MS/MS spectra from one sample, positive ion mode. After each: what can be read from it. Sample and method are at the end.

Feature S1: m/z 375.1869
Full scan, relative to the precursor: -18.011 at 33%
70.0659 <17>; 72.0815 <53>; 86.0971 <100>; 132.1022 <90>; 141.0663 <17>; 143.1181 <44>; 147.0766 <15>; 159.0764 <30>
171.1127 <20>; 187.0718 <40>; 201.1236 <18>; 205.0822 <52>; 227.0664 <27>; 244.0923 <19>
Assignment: C15H27N4O7+; most likely C15H26N4O7 as [M+H]+. No structure assigned. RT 335 s. CE 35.
Assigned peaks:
70.0659: C4H8N+
72.0815: C4H10N+
86.0971: C5H12N+
132.1022: C6H14NO2+
141.0663: C6H9N2O2+
143.1181: C7H15N2O+
147.0766: C5H11N2O3+
159.0764: C6H11N2O3+
171.1127: C8H15N2O2+
187.0718: C7H11N2O4+
201.1236: C9H17N2O3+
205.0822: C7H13N2O5+
227.0664: C9H11N2O5+

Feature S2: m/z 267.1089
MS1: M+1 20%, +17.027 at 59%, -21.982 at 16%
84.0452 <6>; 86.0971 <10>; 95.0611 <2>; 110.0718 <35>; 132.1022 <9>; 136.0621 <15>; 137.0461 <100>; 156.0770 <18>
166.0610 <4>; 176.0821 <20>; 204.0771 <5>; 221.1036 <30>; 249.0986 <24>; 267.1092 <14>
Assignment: Composition C11H15N4O4+; not identified further. RT 311 s. CE 35.
Assigned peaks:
84.0452: C4H6NO+
86.0971: C5H12N+
110.0718: C5H8N3+
137.0461: C5H5N4O+
156.0770: C6H10N3O2+
166.0610: C7H8N3O2+
176.0821: C9H10N3O+ (loss of C2H5NO3)
204.0771: C10H10N3O2+ (loss of CH5NO2)
221.1036: C10H13N4O2+ (loss of CH2O2)
249.0986: C11H13N4O3+ (loss of H2O)
267.1092: C11H15N4O4+ precursor
Candidates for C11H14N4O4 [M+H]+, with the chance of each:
O=C1CCC(C(=O)NC(Cc2cnc[nH]2)C(=O)O)N1 0.14
O=C(O)CCC1NC(=O)C(Cc2cnc[nH]2)NC1=O (in silico) 0.06
none of these 0.80

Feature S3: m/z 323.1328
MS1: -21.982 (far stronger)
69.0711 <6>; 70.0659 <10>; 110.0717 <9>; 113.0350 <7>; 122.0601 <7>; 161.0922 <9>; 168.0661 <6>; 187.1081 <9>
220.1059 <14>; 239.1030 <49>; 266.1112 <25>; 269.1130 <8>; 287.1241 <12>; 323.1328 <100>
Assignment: C12H20N4NaO5+; most likely C12H20N4O5 as [M+Na]+. No structure assigned. Likely class: Polypeptides. Another ion of the same compound would help confirm this. RT 330 s. CE 35.
Assigned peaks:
69.0711: C5H9+
70.0659: C4H8N+
110.0717: C5H8N3+
113.0350: C4H5N2O2+
122.0601: C7H8NO+
161.0922: C6H13N2O3+
168.0661: C8H10NO3+
187.1081: C8H15N2O3+
220.1059: C9H15N3NaO2+
239.1030: C11H15N2O4+ (loss of CH5N2NaO)
266.1112: C10H17N3NaO4+ (loss of C2H3NO)
323.1328: C12H20N4NaO5+ precursor

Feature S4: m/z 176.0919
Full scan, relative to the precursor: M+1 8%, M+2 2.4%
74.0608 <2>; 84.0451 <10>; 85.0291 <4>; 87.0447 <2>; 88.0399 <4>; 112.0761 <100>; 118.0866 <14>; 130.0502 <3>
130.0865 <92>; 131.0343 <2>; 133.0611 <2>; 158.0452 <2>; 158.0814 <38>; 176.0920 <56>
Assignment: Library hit: CCNC(CCC(=O)O)C(=O)O; C7H13NO4; [M+H]+. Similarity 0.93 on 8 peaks. RT 350 s. CE 35.
Assigned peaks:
84.0451: C4H6NO+ (loss of C3H8O3)
85.0291: C4H5O2+ (loss of C3H9NO2)
112.0761: C6H10NO+ (loss of CH2O2 + H2O)
130.0502: C5H8NO3+ (loss of C2H6O)
130.0865: C6H12NO2+ (loss of CH2O2)
131.0343: C5H7O4+ (loss of C2H7N)
158.0814: C7H12NO3+ (loss of H2O)
176.0920: C7H14NO4+ precursor

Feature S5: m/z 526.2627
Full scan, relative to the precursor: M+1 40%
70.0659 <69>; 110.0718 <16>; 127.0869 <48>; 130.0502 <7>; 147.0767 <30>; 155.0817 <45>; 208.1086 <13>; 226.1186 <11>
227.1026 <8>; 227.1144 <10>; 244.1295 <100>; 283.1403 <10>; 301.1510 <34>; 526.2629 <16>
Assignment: C22H36N7O8+; most likely C22H35N7O8 as [M+H]+. No structure assigned. Likely class: Polypeptides. RT 321 s. CE 35.
Assigned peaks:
70.0659: C4H8N+
110.0718: C5H8N3+
127.0869: C6H11N2O+
130.0502: C5H8NO3+
147.0767: C5H11N2O3+
155.0817: C7H11N2O2+
208.1086: C10H14N3O2+
226.1186: C10H16N3O3+
227.1026: C10H15N2O4+
227.1144: C9H15N4O3+
244.1295: C10H18N3O4+
301.1510: C12H21N4O5+
526.2629: C22H36N7O8+ precursor

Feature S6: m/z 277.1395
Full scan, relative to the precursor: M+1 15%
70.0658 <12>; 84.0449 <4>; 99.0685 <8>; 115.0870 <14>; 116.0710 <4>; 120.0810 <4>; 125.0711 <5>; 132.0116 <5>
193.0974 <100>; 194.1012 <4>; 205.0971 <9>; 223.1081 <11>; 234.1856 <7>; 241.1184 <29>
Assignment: C11H21N2O6+; most likely C11H20N2O6 as [M+H]+. No structure assigned. RT 331 s. CE 35.
Assigned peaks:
70.0658: C4H8N+
84.0449: C4H6NO+
115.0870: C5H11N2O+
120.0810: C8H10N+
125.0711: C6H9N2O+
193.0974: C10H13N2O2+ (loss of CH8O4)
205.0971: C11H13N2O2+ (loss of H8O4)
223.1081: C11H15N2O3+ (loss of 3 H2O)
241.1184: C11H17N2O4+ (loss of 2 H2O)
Candidates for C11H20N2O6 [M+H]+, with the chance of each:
O=C(NC1C(O)OC(CO)C(O)C1O)C1CCCN1 0.10
O=C1NCCCC1NCC(=O)C(O)C(O)C(O)CO (in silico) 0.04
none of these 0.86

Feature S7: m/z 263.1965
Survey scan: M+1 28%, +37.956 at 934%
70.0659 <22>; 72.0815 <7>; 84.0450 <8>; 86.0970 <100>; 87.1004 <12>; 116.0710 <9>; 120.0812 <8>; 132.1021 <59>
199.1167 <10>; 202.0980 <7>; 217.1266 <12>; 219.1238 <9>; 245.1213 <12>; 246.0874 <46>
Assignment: Composition C12H27N2O4+; not identified further. Likely class: Carboxylic acids and derivatives. RT 333 s. CE 35.
Assigned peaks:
70.0659: C4H8N+
72.0815: C4H10N+
84.0450: C4H6NO+
86.0970: C5H12N+
116.0710: C5H10NO2+
120.0812: C8H10N+
132.1021: C6H14NO2+

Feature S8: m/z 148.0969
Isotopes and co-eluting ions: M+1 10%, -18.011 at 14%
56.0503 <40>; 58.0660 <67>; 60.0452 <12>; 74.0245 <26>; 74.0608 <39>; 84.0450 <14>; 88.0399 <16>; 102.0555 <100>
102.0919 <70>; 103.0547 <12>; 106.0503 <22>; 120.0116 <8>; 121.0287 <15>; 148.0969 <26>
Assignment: Composition C6H14NO3+; not identified further. Likely class: Carboxylic acids and derivatives. RT 323 s. CE 35.
Assigned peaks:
56.0503: C3H6N+ (loss of C3H8O3)
58.0660: C3H8N+ (loss of C3H6O3)
60.0452: C2H6NO+ (loss of C4H8O2)
74.0245: C2H4NO2+ (loss of C4H10O)
74.0608: C3H8NO+ (loss of C3H6O2)
84.0450: C4H6NO+ (loss of C2H8O2)
88.0399: C3H6NO2+ (loss of C3H8O)
102.0555: C4H8NO2+ (loss of C2H6O)
102.0919: C5H12NO+ (loss of CH2O2)
106.0503: C3H8NO3+ (loss of C3H6)
148.0969: C6H14NO3+ precursor

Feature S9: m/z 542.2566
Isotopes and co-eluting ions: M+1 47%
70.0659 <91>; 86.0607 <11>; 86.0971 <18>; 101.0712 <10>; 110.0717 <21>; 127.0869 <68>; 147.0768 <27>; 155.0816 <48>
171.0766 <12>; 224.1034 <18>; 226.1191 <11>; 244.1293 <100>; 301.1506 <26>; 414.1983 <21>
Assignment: C22H36N7O9+; most likely C22H35N7O9 as [M+H]+. No structure assigned. Likely class: Polypeptides. RT 357 s. CE 35.
Assigned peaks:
70.0659: C4H8N+
86.0607: C4H8NO+
86.0971: C5H12N+
101.0712: C4H9N2O+
110.0717: C5H8N3+
127.0869: C6H11N2O+
147.0768: C5H11N2O3+
155.0816: C7H11N2O2+
171.0766: C7H11N2O3+
224.1034: C10H14N3O3+
226.1191: C10H16N3O3+
244.1293: C10H18N3O4+
301.1506: C11H25O9+

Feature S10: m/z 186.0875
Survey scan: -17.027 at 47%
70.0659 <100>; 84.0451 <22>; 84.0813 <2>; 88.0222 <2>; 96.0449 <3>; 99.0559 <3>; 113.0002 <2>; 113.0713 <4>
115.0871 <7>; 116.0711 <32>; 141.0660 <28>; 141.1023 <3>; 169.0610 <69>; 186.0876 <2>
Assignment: Composition C7H12N3O3+; not identified further. RT 332 s. CE 35.
Assigned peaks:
70.0659: C4H8N+
84.0451: C4H6NO+
113.0713: C5H9N2O+ (loss of C2H3NO2)
115.0871: C5H11N2O+ (loss of C2HNO2)
116.0711: C5H10NO2+ (loss of C2H2N2O)
141.0660: C6H9N2O2+ (loss of CH3NO)
169.0610: C7H9N2O3+ (loss of NH3)
186.0876: C7H12N3O3+ precursor

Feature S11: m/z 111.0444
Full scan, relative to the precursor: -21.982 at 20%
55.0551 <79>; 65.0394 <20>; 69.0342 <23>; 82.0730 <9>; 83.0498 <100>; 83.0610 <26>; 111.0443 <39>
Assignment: C6H7O2+; most likely C6H6O2 as [M+H]+. No structure assigned. RT 345 s. CE 35.
Assigned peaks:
55.0551: C4H7+ (loss of C2O2)
65.0394: C5H5+ (loss of CH2O2)
69.0342: C4H5O+ (loss of C2H2O)
83.0498: C5H7O+ (loss of CO)
111.0443: C6H7O2+ precursor
Candidates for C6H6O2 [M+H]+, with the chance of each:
2-Furanacetaldehyde, O=CCc1ccco1 0.39
Hydroquinone, Oc1ccc(O)cc1 0.05
Resorcinol, Oc1cccc(O)c1 0.04
2-(furan-3-yl)acetaldehyde, O=CCc1ccoc1 0.03
none of these 0.49

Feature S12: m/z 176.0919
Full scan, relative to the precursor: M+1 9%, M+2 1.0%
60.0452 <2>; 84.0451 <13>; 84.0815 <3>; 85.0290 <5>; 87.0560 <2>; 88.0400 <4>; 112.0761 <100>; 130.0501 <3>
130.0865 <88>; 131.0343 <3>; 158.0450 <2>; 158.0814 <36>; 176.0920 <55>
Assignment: C7H13NO4, [M+H]+, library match (level 2). SMILES CCNC(CCC(=O)O)C(=O)O. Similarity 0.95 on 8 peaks. RT 319 s. CE 35.
Assigned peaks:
84.0451: C4H6NO+ (loss of C3H8O3)
84.0815: C5H10N+ (loss of C2H4O4)
85.0290: C4H5O2+ (loss of C3H9NO2)
112.0761: C6H10NO+ (loss of CH2O2 + H2O)
130.0501: C5H8NO3+ (loss of C2H6O)
130.0865: C6H12NO2+ (loss of CH2O2)
131.0343: C5H7O4+ (loss of C2H7N)
158.0814: C7H12NO3+ (loss of H2O)
176.0920: C7H14NO4+ precursor

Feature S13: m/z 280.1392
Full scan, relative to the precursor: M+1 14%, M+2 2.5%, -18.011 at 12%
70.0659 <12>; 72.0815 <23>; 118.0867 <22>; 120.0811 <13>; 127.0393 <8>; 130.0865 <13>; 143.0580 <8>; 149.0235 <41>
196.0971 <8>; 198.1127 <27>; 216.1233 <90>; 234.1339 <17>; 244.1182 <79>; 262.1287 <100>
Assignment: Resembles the [M+H]+ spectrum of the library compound (CC(C)(C)C(N)C(=O)OCC(=O)C(O)C(O)C(O)CO, m/z 294.1547); the precursor differs by -CH2. Likely C11H21NO7, observed as [M+H]+. Treat the relationship as a lead only. RT 326 s. CE 35.
Assigned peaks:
70.0659: C4H8N+
72.0815: C4H10N+
118.0867: C5H12NO2+
130.0865: C6H12NO2+
196.0971: C10H14NO3+ (loss of CH8O4)
198.1127: C10H16NO3+ (loss of CH6O4)
216.1233: C10H18NO4+ (loss of CH2O2 + H2O)
234.1339: C10H20NO5+ (loss of CH2O2)
244.1182: C11H18NO5+ (loss of 2 H2O)
262.1287: C11H20NO6+ (loss of H2O)

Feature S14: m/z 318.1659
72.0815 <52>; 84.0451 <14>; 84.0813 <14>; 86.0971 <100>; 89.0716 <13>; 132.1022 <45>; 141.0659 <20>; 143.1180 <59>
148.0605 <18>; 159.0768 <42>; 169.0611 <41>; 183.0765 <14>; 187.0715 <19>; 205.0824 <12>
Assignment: C13H24N3O6+; most likely C13H23N3O6 as [M+H]+. No structure assigned. RT 340 s. CE 35.
Assigned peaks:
72.0815: C4H10N+
84.0451: C4H6NO+
84.0813: C5H10N+
86.0971: C5H12N+
89.0716: C3H9N2O+
132.1022: C6H14NO2+
141.0659: C6H9N2O2+
143.1180: C7H15N2O+
148.0605: C5H10NO4+
159.0768: C6H11N2O3+
169.0611: C7H9N2O3+
183.0765: C8H11N2O3+
187.0715: C7H11N2O4+
205.0824: C7H13N2O5+

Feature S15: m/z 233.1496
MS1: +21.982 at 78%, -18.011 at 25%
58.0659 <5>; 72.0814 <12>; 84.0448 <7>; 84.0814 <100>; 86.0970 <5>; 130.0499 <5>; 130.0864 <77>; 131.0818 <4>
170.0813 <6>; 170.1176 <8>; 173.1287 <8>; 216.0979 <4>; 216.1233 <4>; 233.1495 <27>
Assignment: Composition C10H21N2O4+; not identified further. Likely class: Carboxylic acids and derivatives. RT 334 s. CE 35.
Assigned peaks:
58.0659: C3H8N+
72.0814: C4H10N+
84.0448: C4H6NO+
84.0814: C5H10N+
86.0970: C5H12N+
130.0499: C5H8NO3+
130.0864: C6H12NO2+
131.0818: C5H11N2O2+
170.0813: C8H12NO3+ (loss of C2H9NO)
170.1176: C9H16NO2+ (loss of CH5NO2)
173.1287: C8H17N2O2+ (loss of C2H4O2)
216.1233: C10H18NO4+ (loss of NH3)
233.1495: C10H21N2O4+ precursor

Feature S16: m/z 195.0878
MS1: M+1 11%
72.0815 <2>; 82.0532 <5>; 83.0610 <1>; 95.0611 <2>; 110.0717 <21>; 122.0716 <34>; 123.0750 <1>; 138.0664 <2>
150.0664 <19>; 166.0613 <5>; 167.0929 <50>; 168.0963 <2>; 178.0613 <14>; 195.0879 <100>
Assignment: Composition C8H11N4O2+; not identified further. Likely class: Carboxylic acids and derivatives. Possibly formed in the source. RT 318 s. CE 35.
Assigned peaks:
110.0717: C5H8N3+ (loss of C3H3NO2)
122.0716: C6H8N3+ (loss of C2H3NO2)
150.0664: C7H8N3O+ (loss of CH3NO)
166.0613: C7H8N3O2+ (loss of CH3N)
167.0929: C7H11N4O+ (loss of CO)
178.0613: C8H8N3O2+ (loss of NH3)
195.0879: C8H11N4O2+ precursor

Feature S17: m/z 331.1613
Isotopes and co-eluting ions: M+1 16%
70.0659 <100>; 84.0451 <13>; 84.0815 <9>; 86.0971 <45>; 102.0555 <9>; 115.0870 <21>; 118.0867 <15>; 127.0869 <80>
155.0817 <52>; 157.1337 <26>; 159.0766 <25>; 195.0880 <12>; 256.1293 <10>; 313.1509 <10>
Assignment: C13H23N4O6+; most likely C13H22N4O6 as [M+H]+. No structure assigned. Likely class: Polypeptides. RT 327 s. CE 35.
Assigned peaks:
70.0659: C4H8N+
84.0451: C4H6NO+
84.0815: C5H10N+
86.0971: C5H12N+
102.0555: C4H8NO2+
115.0870: C5H11N2O+
118.0867: C5H12NO2+
127.0869: C6H11N2O+
155.0817: C7H11N2O2+
157.1337: C8H17N2O+
159.0766: C6H11N2O3+
256.1293: C11H18N3O4+ (loss of C2H5NO2)
313.1509: C13H21N4O5+ (loss of H2O)

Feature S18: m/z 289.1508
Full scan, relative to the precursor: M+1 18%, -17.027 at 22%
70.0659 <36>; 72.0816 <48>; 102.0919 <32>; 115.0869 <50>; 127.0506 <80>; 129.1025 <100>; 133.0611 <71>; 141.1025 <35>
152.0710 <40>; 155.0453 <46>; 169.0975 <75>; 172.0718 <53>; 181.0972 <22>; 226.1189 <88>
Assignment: C11H21N4O5+; most likely C11H20N4O5 as [M+H]+. No structure assigned. RT 324 s. CE 35.
Assigned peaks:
70.0659: C4H8N+
72.0816: C4H10N+
102.0919: C5H12NO+
115.0869: C5H11N2O+
127.0506: C5H7N2O2+
129.1025: C6H13N2O+
133.0611: C4H9N2O3+
141.1025: C7H13N2O+
152.0710: C8H10NO2+
155.0453: C6H7N2O3+
169.0975: C8H13N2O2+
172.0718: C6H10N3O3+
181.0972: C9H13N2O2+
226.1189: C10H16N3O3+ (loss of CH5NO2)
Candidates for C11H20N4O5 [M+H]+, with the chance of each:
Gly-Asn-Val, CC(C)C(NC(=O)C(CC(N)=O)NC(=O)CN)C(=O)O 0.49
none of these 0.51

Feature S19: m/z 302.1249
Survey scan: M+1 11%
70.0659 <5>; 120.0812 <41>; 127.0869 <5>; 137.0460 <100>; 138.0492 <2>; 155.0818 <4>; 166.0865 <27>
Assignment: C14H16N5O3+ fits the precursor and fragments; [M+H]+ of C14H15N5O3. Structure not assigned. RT 315 s. CE 35.
Assigned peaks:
70.0659: C4H8N+
120.0812: C8H10N+
127.0869: C6H11N2O+
137.0460: C5H5N4O+
155.0818: C7H11N2O2+
166.0865: C9H12NO2+

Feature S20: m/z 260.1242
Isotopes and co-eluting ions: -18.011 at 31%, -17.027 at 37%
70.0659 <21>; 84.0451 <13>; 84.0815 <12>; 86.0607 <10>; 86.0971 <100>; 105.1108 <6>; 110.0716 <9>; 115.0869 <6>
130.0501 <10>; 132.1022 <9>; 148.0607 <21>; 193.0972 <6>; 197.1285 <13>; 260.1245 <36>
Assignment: Composition C10H18N3O5+; not identified further. RT 335 s. CE 35.
Assigned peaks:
70.0659: C4H8N+
84.0451: C4H6NO+
84.0815: C5H10N+
86.0607: C4H8NO+
86.0971: C5H12N+
110.0716: C5H8N3+
115.0869: C5H11N2O+
130.0501: C5H8NO3+
132.1022: C6H14NO2+
148.0607: C5H10NO4+
260.1245: C10H18N3O5+ precursor

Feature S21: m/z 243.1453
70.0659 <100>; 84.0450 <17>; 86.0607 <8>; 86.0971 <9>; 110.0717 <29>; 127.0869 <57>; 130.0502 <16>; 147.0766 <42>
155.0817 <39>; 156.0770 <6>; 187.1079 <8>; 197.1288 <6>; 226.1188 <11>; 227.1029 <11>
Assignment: C10H19N4O3+; most likely C10H18N4O3 as [M+H]+. No structure assigned. RT 341 s. CE 35.
Assigned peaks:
70.0659: C4H8N+
84.0450: C4H6NO+
86.0607: C4H8NO+
86.0971: C5H12N+
110.0717: C5H8N3+
127.0869: C6H11N2O+
130.0502: C5H8NO3+
147.0766: C5H11N2O3+ (loss of C5H8N2)
155.0817: C7H11N2O2+ (loss of C3H8N2O)
156.0770: C6H10N3O2+ (loss of C4H9NO)
187.1079: C8H15N2O3+ (loss of C2H4N2)
226.1188: C10H16N3O3+ (loss of NH3)

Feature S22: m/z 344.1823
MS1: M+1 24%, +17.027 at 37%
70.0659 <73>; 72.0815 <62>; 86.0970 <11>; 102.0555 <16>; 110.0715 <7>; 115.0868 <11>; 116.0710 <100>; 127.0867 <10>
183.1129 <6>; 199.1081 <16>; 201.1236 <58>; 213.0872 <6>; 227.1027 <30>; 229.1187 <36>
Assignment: C15H26N3O6+; most likely C15H25N3O6 as [M+H]+. No structure assigned. Likely class: Carboxylic acids and derivatives. RT 331 s. CE 35.
Assigned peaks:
70.0659: C4H8N+
72.0815: C4H10N+
86.0970: C5H12N+
102.0555: C4H8NO2+
110.0715: C5H8N3+
115.0868: C5H11N2O+
116.0710: C5H10NO2+
127.0867: C6H11N2O+
183.1129: C9H15N2O2+
199.1081: C9H15N2O3+
201.1236: C9H17N2O3+
213.0872: C9H13N2O4+
227.1027: C10H15N2O4+
229.1187: C10H17N2O4+
Candidates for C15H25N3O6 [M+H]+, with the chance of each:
Val-Glu-Pro, CC(C)C(N)C(=O)NC(CCC(=O)O)C(=O)N1CCCC1C(=O)O 0.28
Glu-Val-Pro, CC(C)C(NC(=O)C(N)CCC(=O)O)C(=O)N1CCCC1C(=O)O 0.11
none of these 0.61

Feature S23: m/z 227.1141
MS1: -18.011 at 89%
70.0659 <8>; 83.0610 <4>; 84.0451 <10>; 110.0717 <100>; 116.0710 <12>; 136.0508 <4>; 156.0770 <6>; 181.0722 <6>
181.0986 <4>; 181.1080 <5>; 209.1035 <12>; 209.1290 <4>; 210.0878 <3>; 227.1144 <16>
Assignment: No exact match. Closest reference: Histidinyl-Isoleucine, CCC(C)C(NC(=O)C(N)Cc1c[nH]cn1)C(=O)O ([M+H]+ 269.1608), shifted by -42.0470 (-C3H6). Formula C9H14N4O3, [M+H]+. The scaffold is a hypothesis. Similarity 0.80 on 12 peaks. RT 314 s. CE 35.
Assigned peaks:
70.0659: C4H8N+
83.0610: C4H7N2+
84.0451: C4H6NO+
110.0717: C5H8N3+
156.0770: C6H10N3O2+ (loss of C3H5NO)
209.1035: C9H13N4O2+ (loss of H2O)
227.1144: C9H15N4O3+ precursor

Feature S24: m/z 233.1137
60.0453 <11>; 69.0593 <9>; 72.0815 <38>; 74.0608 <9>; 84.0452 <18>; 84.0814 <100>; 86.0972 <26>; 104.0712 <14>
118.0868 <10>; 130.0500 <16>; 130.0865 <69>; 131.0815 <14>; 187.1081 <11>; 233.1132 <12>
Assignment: C9H17N2O5+; most likely C9H16N2O5 as [M+H]+. No structure assigned. Likely class: Carboxylic acids and derivatives. RT 338 s. CE 35.
Assigned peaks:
60.0453: C2H6NO+
72.0815: C4H10N+
74.0608: C3H8NO+
84.0452: C4H6NO+
84.0814: C5H10N+
86.0972: C5H12N+
104.0712: C4H10NO2+
118.0868: C5H12NO2+
130.0500: C5H8NO3+
130.0865: C6H12NO2+
131.0815: C5H11N2O2+
187.1081: C8H15N2O3+ (loss of CH2O2)
233.1132: C9H17N2O5+ precursor

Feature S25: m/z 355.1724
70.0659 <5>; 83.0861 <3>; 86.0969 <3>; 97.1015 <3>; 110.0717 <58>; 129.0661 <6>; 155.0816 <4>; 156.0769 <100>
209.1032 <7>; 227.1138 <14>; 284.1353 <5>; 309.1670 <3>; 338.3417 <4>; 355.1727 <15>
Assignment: C14H23N6O5+; most likely C14H22N6O5 as [M+H]+. No structure assigned. RT 332 s. CE 35.
Assigned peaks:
70.0659: C4H8N+
110.0717: C5H8N3+
129.0661: C5H9N2O2+
155.0816: C7H11N2O2+
156.0769: C6H10N3O2+
209.1032: C9H13N4O2+
227.1138: C9H15N4O3+
355.1727: C14H23N6O5+ precursor
Candidates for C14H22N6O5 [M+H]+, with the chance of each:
CC(N)C(=O)NCC(=O)NC(C)C(=O)NC(Cc1cnc[nH]1)C(=O)O (in silico) 0.12
none of these 0.88

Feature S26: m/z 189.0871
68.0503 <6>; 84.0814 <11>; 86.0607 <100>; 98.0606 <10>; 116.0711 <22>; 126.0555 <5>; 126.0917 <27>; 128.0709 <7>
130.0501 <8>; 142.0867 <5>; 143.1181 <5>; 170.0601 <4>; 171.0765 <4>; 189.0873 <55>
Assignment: Composition C7H13N2O4+; not identified further. Likely class: Carboxylic acids and derivatives. RT 342 s. CE 35.
Assigned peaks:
68.0503: C4H6N+
84.0814: C5H10N+
86.0607: C4H8NO+
98.0606: C5H8NO+ (loss of C2H5NO3)
116.0711: C5H10NO2+ (loss of C2H3NO2)
126.0555: C6H8NO2+ (loss of CH5NO2)
128.0709: C6H10NO2+ (loss of CH3NO2)
130.0501: C5H8NO3+ (loss of C2H5NO)
171.0765: C7H11N2O3+ (loss of H2O)
189.0873: C7H13N2O4+ precursor

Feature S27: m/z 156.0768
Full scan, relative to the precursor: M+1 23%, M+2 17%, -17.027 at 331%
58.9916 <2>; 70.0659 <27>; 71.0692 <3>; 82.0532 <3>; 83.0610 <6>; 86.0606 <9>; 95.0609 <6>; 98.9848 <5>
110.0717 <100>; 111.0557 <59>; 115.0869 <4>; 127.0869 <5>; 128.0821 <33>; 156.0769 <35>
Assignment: Not annotated. RT 330 s. CE 35.

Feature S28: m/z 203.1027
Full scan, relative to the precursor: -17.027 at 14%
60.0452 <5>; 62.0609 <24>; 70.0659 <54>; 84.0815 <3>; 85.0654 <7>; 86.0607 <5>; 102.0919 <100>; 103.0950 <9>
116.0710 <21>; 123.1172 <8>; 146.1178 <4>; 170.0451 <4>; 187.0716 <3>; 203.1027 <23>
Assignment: C8H15N2O4+; most likely C8H14N2O4 as [M+H]+. No structure assigned. RT 312 s. CE 35.
Assigned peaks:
60.0452: C2H6NO+
62.0609: C2H8NO+
70.0659: C4H8N+
85.0654: C5H9O+
86.0607: C4H8NO+
102.0919: C5H12NO+
116.0710: C5H10NO2+ (loss of C3H5NO2)
203.1027: C8H15N2O4+ precursor
Candidates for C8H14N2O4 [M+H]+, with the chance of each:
Ser-Pro, NC(CO)C(=O)N1CCCC1C(=O)O 0.41
none of these 0.59

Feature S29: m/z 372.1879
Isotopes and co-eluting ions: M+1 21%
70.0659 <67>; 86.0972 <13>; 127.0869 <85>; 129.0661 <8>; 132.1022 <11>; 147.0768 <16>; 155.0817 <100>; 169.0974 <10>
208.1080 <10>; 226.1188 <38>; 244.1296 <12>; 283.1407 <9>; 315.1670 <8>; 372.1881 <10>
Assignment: C15H26N5O6+; most likely C15H25N5O6 as [M+H]+. No structure assigned. Likely class: Polypeptides. RT 318 s. CE 35.
Assigned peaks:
70.0659: C4H8N+
86.0972: C5H12N+
127.0869: C6H11N2O+
129.0661: C5H9N2O2+
132.1022: C6H14NO2+
147.0768: C5H11N2O3+
155.0817: C7H11N2O2+
169.0974: C8H13N2O2+
208.1080: C10H14N3O2+
226.1188: C10H16N3O3+
244.1296: C10H18N3O4+
283.1407: C12H19N4O4+ (loss of C3H7NO2)
315.1670: C13H23N4O5+ (loss of C2H3NO)
372.1881: C15H26N5O6+ precursor
Candidates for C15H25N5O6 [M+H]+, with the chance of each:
CC(NC(=O)CNC(=O)C(C)NC(=O)C1CCCN1C(=O)CN)C(=O)O 0.47
none of these 0.53

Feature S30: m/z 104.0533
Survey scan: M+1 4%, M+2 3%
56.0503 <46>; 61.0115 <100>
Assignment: Composition C4H10NS+; not identified further. Possibly formed in the source. RT 356 s. CE 35.
Assigned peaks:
56.0503: C3H6N+ (loss of CH4S)
61.0115: C2H5S+ (loss of C2H5N)

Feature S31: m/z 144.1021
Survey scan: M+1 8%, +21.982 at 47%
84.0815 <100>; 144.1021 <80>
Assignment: Composition C7H14NO2+; not identified further. RT 359 s. CE 35.
Assigned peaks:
84.0815: C5H10N+ (loss of C2H4O2)
144.1021: C7H14NO2+ precursor

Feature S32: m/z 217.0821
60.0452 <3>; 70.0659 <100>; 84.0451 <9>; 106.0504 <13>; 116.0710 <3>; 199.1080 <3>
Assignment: Composition C8H13N2O5+; not identified further. Likely class: Carboxylic acids and derivatives. RT 310 s. CE 35.
Assigned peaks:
70.0659: C4H8N+
84.0451: C4H6NO+
106.0504: C3H8NO3+
Candidates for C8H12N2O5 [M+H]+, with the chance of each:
O=C1CCC(C(=O)NC(CO)C(=O)O)N1 0.41
none of these 0.59

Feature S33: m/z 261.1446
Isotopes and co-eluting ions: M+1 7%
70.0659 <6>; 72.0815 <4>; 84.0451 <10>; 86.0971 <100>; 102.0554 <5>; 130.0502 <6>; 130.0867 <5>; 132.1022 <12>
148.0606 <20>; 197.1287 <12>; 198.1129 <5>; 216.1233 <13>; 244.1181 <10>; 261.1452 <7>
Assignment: Formula C11H20N2O5, ion [M+H]+. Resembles Leu-Glu (CC(C)CC(N)C(=O)NC(CCC(=O)O)C(=O)O) but not peak for peak; possibly an isomer. The isomer gamma-Glutamylleucine (CC(C)CC(NC(=O)CCC(N)C(=O)O)C(=O)O) fits about as well. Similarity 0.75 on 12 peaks. RT 328 s. CE 35.
Assigned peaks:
70.0659: C4H8N+
72.0815: C4H10N+
84.0451: C4H6NO+
86.0971: C5H12N+
102.0554: C4H8NO2+
130.0502: C5H8NO3+
130.0867: C6H12NO2+
148.0606: C5H10NO4+
261.1452: C11H21N2O5+ precursor

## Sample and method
Organism or sample type: Bacteroides fragilis
MS platform: Thermo Q-Exactive HF
Study design: Stable isotope-resolved metabolomics of polyamine biosynthesis by gut microbes. Fecal microbes from healthy humans and mice, and single Bacteroides strains, were incubated anaerobically with 13C-labelled inulin. Human and mouse microbiomes are compared.
Material: microbial cells
Time: 24 h
Method: HILIC-HRMS
Treatment: 13C-labelled inulin tracer
Strain: ATCC 25285
Dataset: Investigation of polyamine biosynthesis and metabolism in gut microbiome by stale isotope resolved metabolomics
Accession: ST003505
